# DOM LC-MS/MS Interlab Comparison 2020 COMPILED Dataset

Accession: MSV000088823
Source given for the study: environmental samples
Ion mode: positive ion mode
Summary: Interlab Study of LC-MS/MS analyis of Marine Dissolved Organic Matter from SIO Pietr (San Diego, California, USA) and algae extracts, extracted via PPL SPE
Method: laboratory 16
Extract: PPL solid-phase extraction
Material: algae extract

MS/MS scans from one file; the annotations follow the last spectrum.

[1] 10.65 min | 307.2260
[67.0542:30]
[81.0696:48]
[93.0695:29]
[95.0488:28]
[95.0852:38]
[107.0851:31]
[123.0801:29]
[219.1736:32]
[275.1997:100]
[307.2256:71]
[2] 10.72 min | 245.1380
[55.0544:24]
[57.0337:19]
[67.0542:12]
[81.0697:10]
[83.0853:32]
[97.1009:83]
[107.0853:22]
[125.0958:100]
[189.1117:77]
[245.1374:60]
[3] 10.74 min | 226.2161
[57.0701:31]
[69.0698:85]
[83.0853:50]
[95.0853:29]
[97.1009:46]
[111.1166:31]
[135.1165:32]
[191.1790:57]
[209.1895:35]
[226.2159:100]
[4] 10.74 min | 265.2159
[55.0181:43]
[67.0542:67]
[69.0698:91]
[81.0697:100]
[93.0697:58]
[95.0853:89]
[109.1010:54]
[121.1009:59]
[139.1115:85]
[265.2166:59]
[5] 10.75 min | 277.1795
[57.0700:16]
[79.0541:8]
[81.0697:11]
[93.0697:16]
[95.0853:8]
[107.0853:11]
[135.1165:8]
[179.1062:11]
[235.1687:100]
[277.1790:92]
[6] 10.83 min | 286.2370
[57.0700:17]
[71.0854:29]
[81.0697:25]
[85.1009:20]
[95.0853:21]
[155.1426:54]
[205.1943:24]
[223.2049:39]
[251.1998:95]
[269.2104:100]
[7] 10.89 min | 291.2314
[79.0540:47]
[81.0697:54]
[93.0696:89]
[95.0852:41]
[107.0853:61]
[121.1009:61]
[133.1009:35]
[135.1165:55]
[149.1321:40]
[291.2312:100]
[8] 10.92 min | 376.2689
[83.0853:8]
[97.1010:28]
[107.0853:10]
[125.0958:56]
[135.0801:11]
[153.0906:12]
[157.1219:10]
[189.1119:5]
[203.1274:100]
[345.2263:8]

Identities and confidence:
1 (307.2260): Composition C19H31O3+; not identified further. Estimated probability 1.00.
Possible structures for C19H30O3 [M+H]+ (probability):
CCC=CCC1C(=O)C=CC1CCCCCCCC(=O)OC 0.10
other 0.90
Peaks:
67.0542 C5H7+
81.0696 C6H9+
93.0695 C7H9+
95.0488 C6H7O+
95.0852 C7H11+
107.0851 C8H11+
123.0801 C8H11O+ (C11H20O2 lost)
219.1736 C15H23O+ (C4H8O2 lost)
275.1997 C18H27O2+ (CH4O lost)
307.2256 C19H31O3+ (precursor)
2 (245.1380): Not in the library, but it fragments like Diethyl 2-methyl-3-oxosuccinate (CCOC(=O)C(=O)C(C)C(=O)OCC) offset by +42.0470 = +C3H6. That gives C12H20O5 ([M+H]+). Treat the relationship as a lead only.
Peaks:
55.0544 C4H7+ (C8H14O5 lost)
57.0337 C3H5O+ (C9H16O4 lost)
67.0542 C5H7+ (C7H14O5 lost)
81.0697 C6H9+ (C6H12O5 lost)
83.0853 C6H11+ (C6H10O5 lost)
97.1009 C7H13+ (C5H8O5 lost)
107.0853 C8H11+ (C4H10O5 lost)
125.0958 C8H13O+ (C4H8O4 lost)
189.1117 C9H17O4+ (C3H4O lost)
245.1374 C12H21O5+ (precursor)
3 (226.2161): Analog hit: FA 18:1 amide | [M+H]+ | delta -56.0626 | -C4H8. Likely C14H27NO, observed as [M+H]+. Likely change: C4H8 fewer (shorter chain).
Peaks:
57.0701 C4H9+ (C10H19NO lost)
69.0698 C5H9+ (C9H19NO lost)
83.0853 C6H11+ (C8H17NO lost)
95.0853 C7H11+ (C7H17NO lost)
97.1009 C7H13+ (C7H15NO lost)
111.1166 C8H15+ (C6H13NO lost)
191.1790 C14H23+ (H2O + NH3 lost)
209.1895 C14H25O+ (NH3 lost)
226.2159 C14H28NO+ (precursor)
4 (265.2159): Composition C17H29O2+; not identified further.
Peaks:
55.0181 C3H3O+
67.0542 C5H7+ (C12H22O2 lost)
69.0698 C5H9+ (C12H20O2 lost)
81.0697 C6H9+ (C11H20O2 lost)
93.0697 C7H9+ (C10H20O2 lost)
95.0853 C7H11+ (C10H18O2 lost)
109.1010 C8H13+ (C9H16O2 lost)
121.1009 C9H13+ (C8H16O2 lost)
139.1115 C9H15O+ (C8H14O lost)
265.2166 C17H29O2+ (precursor)
5 (277.1795): Composition C17H25O3+; not identified further.
Peaks:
57.0700 C4H9+
79.0541 C6H7+ (C11H18O3 lost)
81.0697 C6H9+ (C11H16O3 lost)
93.0697 C7H9+ (C10H16O3 lost)
95.0853 C7H11+ (C10H14O3 lost)
107.0853 C8H11+ (C9H14O3 lost)
135.1165 C10H15+ (C7H10O3 lost)
179.1062 C11H15O2+ (C6H10O lost)
235.1687 C15H23O2+ (C2H2O lost)
277.1790 C17H25O3+ (precursor)
6 (286.2370): Composition C16H32NO3+; not identified further. Estimated probability 1.00.
Peaks:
57.0700 C4H9+
71.0854 C5H11+
81.0697 C6H9+
85.1009 C6H13+
95.0853 C7H11+ (C9H21NO3 lost)
155.1426 C10H19O+ (C6H13NO2 lost)
205.1943 C15H25+ (CH7NO3 lost)
223.2049 C15H27O+ (CH5NO2 lost)
251.1998 C16H27O2+ (H2O + NH3 lost)
269.2104 C16H29O3+ (NH3 lost)
7 (291.2314): Composition C19H31O2+; not identified further. Estimated probability 1.00.
Peaks:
79.0540 C6H7+
81.0697 C6H9+
93.0696 C7H9+ (C12H22O2 lost)
95.0852 C7H11+ (C12H20O2 lost)
107.0853 C8H11+ (C11H20O2 lost)
121.1009 C9H13+ (C10H18O2 lost)
133.1009 C10H13+ (C9H18O2 lost)
135.1165 C10H15+ (C9H16O2 lost)
149.1321 C11H17+ (C8H14O2 lost)
291.2312 C19H31O2+ (precursor)
8 (376.2689): C19H38NO6+; most likely C19H34O6 as [M+NH4]+. No structure assigned. Class: Fatty Acyls. Estimated probability 0.99.
Possible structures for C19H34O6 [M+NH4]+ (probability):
COC(=O)CCCCCCCC(=O)OCCCCCCCCC(=O)O (in silico) 0.12
CCCCCCC(CC(=O)O)OC(=O)CCCCCCCCC(=O)O (in silico) 0.03
O=C(O)CCCCCCCCOC(=O)CCCCCCCCC(=O)O (in silico) 0.03
other 0.82
Peaks:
83.0853 C6H11+
97.1010 C7H13+
107.0853 C8H11+
125.0958 C8H13O+
135.0801 C9H11O+
153.0906 C9H13O2+
157.1219 C9H17O2+
189.1119 C9H17O4+ (C10H21NO2 lost)
203.1274 C10H19O4+ (C9H19NO2 lost)
345.2263 C18H33O6+ (CH5N lost)
